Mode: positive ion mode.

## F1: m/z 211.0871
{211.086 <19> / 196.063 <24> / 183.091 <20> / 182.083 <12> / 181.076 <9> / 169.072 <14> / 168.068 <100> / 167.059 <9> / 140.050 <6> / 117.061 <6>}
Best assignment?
Putatively Pyocyanin (C13H10N2O, [M+H]+): Cn1c2cccc(=O)c-2nc2ccccc21. Elutes at 43 s.
Annotated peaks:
- 140.050 = C10H6N+ loss of C3H5NO
- 181.076 = C12H9N2+ loss of CH2O
- 183.091 = C12H11N2+ loss of CO
- 211.086 = C13H11N2O+ (precursor)

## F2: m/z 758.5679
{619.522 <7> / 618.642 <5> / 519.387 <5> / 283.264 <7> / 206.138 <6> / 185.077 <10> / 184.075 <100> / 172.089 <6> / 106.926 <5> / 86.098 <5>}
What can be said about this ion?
Lipid: PC 34:2 (C42H80NO8P, [M+H]+). Only the total of carbons and double bonds is known. Elutes at 565 s.
Annotated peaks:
- 86.098 = C5H12N+
- 206.138 = C9H20NO4+
- 283.264 = C18H35O2+
- 619.522 = C39H72O3P+

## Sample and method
Organism listed for the study: Homo sapiens
MS platform: maXis
Preparation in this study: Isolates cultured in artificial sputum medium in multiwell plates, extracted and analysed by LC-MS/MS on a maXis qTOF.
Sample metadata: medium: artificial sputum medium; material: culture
Title: CF Strains ASM Media
Repository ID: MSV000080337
